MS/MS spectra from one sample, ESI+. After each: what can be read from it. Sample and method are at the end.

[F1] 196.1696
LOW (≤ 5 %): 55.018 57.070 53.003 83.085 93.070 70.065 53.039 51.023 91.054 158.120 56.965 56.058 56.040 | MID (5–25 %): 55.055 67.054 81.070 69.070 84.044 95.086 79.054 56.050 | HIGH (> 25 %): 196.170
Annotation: C12H22NO+; most likely C12H21NO as [M+H]+. No structure assigned. Confidence 0.75. Elutes at 146 s.
Possible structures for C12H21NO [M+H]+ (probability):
- 5-[(E)-oct-1-enyl]pyrrolidin-2-one, CCCCCCC=CC1CCC(=O)N1 (0.16)
- none of these (0.84)
Assigned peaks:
- m/z 51.023 C4H3+ (loss of C8H19NO)
- m/z 53.003 C3HO+ (loss of C9H21N)
- m/z 53.039 C4H5+ (loss of C8H17NO)
- m/z 55.018 C3H3O+ (loss of C9H19N)
- m/z 55.055 C4H7+ (loss of C8H15NO)
- m/z 56.050 C3H6N+ (loss of C9H16O)
- m/z 57.070 C4H9+ (loss of C8H13NO)
- m/z 67.054 C5H7+ (loss of C7H15NO)
- m/z 69.070 C5H9+ (loss of C7H13NO)
- m/z 70.065 C4H8N+ (loss of C8H14O)
- m/z 79.054 C6H7+ (loss of C6H15NO)
- m/z 81.070 C6H9+ (loss of C6H13NO)
- m/z 83.085 C6H11+ (loss of C6H11NO)
- m/z 84.044 C4H6NO+ (loss of C8H16)
- m/z 91.054 C7H7+ (loss of C5H15NO)
- m/z 93.070 C7H9+ (loss of C5H13NO)
- m/z 95.086 C7H11+ (loss of C5H11NO)
- m/z 196.170 precursor

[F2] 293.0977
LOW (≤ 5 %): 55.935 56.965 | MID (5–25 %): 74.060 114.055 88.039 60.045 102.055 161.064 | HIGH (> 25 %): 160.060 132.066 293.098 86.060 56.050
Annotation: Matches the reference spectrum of EDTA. Formula C10H16N2O8, ion [M+H]+, structure O=C(O)CN(CCN(CC(=O)O)CC(=O)O)CC(=O)O. Elutes at 144 s.
Assigned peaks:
- m/z 56.050 C3H6N+
- m/z 60.045 C2H6NO+
- m/z 74.060 C3H8NO+
- m/z 86.060 C4H8NO+
- m/z 88.039 C3H6NO2+
- m/z 102.055 C4H8NO2+ (loss of C6H9NO6)
- m/z 114.055 C5H8NO2+ (loss of C5H9NO6)
- m/z 132.066 C5H10NO3+ (loss of C5H7NO5)
- m/z 160.060 C6H10NO4+ (piece *CCN(CC(=O)O)CC(=O)O)
- m/z 293.098 precursor

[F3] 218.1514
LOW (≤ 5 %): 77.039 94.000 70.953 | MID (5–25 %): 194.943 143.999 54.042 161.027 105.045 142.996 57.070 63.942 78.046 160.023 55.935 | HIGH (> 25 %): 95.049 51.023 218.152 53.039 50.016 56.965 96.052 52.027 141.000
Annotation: The ion is C12H21NNaO+. This ion alone may not settle the call. Confidence 0.97. Elutes at 154 s.
Assigned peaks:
- m/z 50.016 C4H2+•
- m/z 51.023 C4H3+ (loss of C8H18NNaO)
- m/z 53.039 C4H5+ (loss of C8H16NNaO)
- m/z 57.070 C4H9+ (loss of C8H12NNaO)
- m/z 77.039 C6H5+ (loss of C6H16NNaO)
- m/z 95.049 C6H7O+ (loss of C6H14NNa)
- m/z 218.152 precursor

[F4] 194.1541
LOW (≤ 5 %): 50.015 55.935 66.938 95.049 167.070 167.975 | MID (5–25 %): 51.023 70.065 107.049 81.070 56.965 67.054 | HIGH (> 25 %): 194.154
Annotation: The ion is C12H20NO+. Confidence 0.96. Elutes at 135 s.
Assigned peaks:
- m/z 50.015 C4H2+•
- m/z 51.023 C4H3+ (loss of C8H17NO)
- m/z 67.054 C5H7+ (loss of C7H13NO)
- m/z 70.065 C4H8N+ (loss of C8H12O)
- m/z 81.070 C6H9+ (loss of C6H11NO)
- m/z 95.049 C6H7O+ (loss of C6H13N)
- m/z 107.049 C7H7O+ (loss of C5H13N)
- m/z 194.154 precursor

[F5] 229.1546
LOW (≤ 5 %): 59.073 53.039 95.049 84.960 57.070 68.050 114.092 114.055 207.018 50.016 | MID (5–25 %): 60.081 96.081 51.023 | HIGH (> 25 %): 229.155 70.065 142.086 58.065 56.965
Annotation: The ion is C11H21N2O3+. Confidence 1.00. Elutes at 136 s.
Possible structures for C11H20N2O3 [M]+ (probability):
- Tmap, CC(C(=O)N1CCCC1C(=O)[O-])[N+](C)(C)C (0.30)
- none of these (0.70)
Assigned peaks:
- m/z 51.023 C4H3+ (loss of C7H18N2O3)
- m/z 53.039 C4H5+ (loss of C7H16N2O3)
- m/z 58.065 C3H8N+ (loss of C8H13NO3)
- m/z 60.081 C3H10N+ (loss of C8H11NO3)
- m/z 70.065 C4H8N+ (loss of C7H13NO3)
- m/z 95.049 C6H7O+ (loss of C5H14N2O2)
- m/z 96.081 C6H10N+ (loss of C5H11NO3)
- m/z 142.086 C7H12NO2+ (loss of C4H9NO)
- m/z 229.155 precursor

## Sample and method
Species: Homo sapiens
Instrument: Q Exactive
Clinical group: first episode psychosis
Material: plasma
Project: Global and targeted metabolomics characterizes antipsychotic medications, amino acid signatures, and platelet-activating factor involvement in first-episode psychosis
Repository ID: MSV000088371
